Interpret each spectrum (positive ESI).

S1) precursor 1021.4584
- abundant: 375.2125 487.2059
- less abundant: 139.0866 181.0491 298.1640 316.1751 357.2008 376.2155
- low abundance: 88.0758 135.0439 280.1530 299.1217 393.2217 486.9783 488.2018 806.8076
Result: Unassigned. RT = 84 s

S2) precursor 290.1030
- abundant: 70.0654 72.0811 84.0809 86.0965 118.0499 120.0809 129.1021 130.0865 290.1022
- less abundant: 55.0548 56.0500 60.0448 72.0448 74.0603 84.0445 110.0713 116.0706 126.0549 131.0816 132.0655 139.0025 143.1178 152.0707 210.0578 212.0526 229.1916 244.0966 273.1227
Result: Ion formula C15H16NO5+; adduct and structure open. RT = 69 s

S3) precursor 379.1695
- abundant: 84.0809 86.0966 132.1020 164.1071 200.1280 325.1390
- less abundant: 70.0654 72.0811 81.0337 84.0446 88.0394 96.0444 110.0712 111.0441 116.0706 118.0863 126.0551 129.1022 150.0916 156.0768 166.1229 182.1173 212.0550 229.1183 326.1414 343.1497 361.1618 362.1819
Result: Fragments: 325.1390 C15H21N2O6+, 164.1071 C10H14NO+, 86.0966 C5H12N+. Likely formula C15H26N2O9 ([M+H]+, ion C15H27N2O9+). RT = 25 s

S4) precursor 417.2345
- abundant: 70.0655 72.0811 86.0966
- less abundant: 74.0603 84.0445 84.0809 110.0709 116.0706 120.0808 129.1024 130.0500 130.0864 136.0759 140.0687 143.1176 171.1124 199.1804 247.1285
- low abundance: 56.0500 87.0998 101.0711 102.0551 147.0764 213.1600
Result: Likely formula C18H32N4O7 ([M+H]+, ion C18H33N4O7+). RT = 84 s

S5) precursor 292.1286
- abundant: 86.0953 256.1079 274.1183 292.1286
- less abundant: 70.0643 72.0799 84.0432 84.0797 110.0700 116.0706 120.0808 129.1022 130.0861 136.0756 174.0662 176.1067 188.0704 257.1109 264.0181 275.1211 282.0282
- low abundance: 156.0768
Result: Tentative composition C14H18N3O4+. RT = 94 s

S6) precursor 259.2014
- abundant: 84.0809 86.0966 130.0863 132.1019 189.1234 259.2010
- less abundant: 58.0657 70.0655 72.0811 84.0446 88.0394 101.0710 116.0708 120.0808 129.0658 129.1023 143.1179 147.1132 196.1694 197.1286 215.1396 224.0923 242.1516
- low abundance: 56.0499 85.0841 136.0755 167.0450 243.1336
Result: Assigned ions: 132.1019 C6H14NO2+, 130.0863 C6H12NO2+, 86.0966 C5H12N+, 84.0809 C5H10N+. Likely formula C13H26N2O3 ([M+H]+, ion C13H27N2O3+). Class: Carboxylic acids and derivatives. RT = 53 s

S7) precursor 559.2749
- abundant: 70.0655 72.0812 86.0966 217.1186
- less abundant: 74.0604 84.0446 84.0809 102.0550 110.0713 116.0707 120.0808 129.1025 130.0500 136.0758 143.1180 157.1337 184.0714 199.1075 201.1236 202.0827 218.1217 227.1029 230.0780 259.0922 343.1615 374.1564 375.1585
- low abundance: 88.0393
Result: Fragment formulas: 86.0966 C5H12N+, 84.0809 C5H10N+, 72.0812 C4H10N+, 70.0655 C4H8N+. Likely formula C23H38N6O10 ([M+H]+, ion C23H39N6O10+). RT = 100 s

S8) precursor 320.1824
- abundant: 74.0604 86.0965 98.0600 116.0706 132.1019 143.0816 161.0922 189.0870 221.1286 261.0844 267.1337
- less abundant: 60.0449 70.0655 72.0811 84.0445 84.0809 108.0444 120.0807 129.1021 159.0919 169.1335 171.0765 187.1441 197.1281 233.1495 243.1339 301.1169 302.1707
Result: Peaks explained: 267.1337 C13H19N2O4+, 189.0870 C7H13N2O4+, 161.0922 C6H13N2O3+, 143.0816 C6H11N2O2+, 116.0706 C5H10NO2+, 86.0965 C5H12N+. Likely formula C13H25N3O6 ([M+H]+, ion C13H26N3O6+). RT = 45 s.
Possible structures for C13H25N3O6 [M+H]+ (probability): 0.11 Ser-Thr-Ile, CCC(C)C(NC(=O)C(NC(=O)C(N)CO)C(C)O)C(=O)O; 0.09 Ser-Thr-Leu, CC(C)CC(NC(=O)C(NC(=O)C(N)CO)C(C)O)C(=O)O; 0.80 other

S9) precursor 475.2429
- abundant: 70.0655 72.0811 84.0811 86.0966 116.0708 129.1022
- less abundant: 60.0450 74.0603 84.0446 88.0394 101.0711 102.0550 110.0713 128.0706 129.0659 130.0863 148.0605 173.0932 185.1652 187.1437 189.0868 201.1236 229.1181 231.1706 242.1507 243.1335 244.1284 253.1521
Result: Likely formula C20H34N4O9 ([M+H]+, ion C20H35N4O9+). RT = 50 s

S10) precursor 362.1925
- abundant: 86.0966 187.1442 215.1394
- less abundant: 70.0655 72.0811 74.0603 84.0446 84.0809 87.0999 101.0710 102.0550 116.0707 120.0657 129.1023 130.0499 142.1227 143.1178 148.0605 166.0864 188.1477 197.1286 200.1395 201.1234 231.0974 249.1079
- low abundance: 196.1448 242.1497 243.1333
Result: Likely formula C15H27N3O7 ([M+H]+, ion C15H28N3O7+). RT = 30 s.
Possible structures for C15H27N3O7 [M+H]+ (probability): 0.12 Leu-Thr-Glu, CC(C)CC(N)C(=O)NC(C(=O)NC(CCC(=O)O)C(=O)O)C(C)O; 0.09 Ile-Thr-Glu, CCC(C)C(N)C(=O)NC(C(=O)NC(CCC(=O)O)C(=O)O)C(C)O; 0.79 other

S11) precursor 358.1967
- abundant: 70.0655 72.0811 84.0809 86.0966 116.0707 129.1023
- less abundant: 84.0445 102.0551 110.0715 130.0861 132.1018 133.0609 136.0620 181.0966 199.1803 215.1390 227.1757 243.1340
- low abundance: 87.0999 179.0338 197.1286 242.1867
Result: Likely formula C16H27N3O6 ([M+H]+, ion C16H28N3O6+). Class: Carboxylic acids and derivatives. RT = 69 s.
Possible structures for C16H27N3O6 [M+H]+ (probability): 0.12 Pro-Glu-Ile, CCC(C)C(NC(=O)C(CCC(=O)O)NC(=O)C1CCCN1)C(=O)O; 0.03 Glu-Ile-Pro, CCC(C)C(NC(=O)C(N)CCC(=O)O)C(=O)N1CCCC1C(=O)O; 0.85 other

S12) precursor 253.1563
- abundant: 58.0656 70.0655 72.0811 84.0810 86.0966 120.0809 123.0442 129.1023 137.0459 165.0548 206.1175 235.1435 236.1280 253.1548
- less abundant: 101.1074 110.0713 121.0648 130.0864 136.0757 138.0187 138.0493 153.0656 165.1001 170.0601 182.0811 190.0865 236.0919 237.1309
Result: Likely formula C13H20N2O3 ([M+H]+, ion C13H21N2O3+). RT = 31 s.
Possible structures for C13H20N2O3 [M+H]+ (probability): 0.27 NCCCCNC(Cc1ccc(O)cc1)C(=O)O; 0.08 N-(4-aminobutyl)-3-(3,4-dihydroxyphenyl)propanimidic acid, NCCCCNC(=O)CCc1ccc(O)c(O)c1; 0.04 NCCCCNC(=O)C(O)Cc1ccc(O)cc1 (in silico); 0.61 other

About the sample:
Source: Mus musculus
MS platform: Q Exactive
Study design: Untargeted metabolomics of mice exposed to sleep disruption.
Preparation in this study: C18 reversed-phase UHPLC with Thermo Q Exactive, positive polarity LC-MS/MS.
Treatment: sleep disruption (group not specified)
Method: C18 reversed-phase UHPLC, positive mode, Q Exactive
Strain: C57BL/6N
Study: ONR MouseStudy
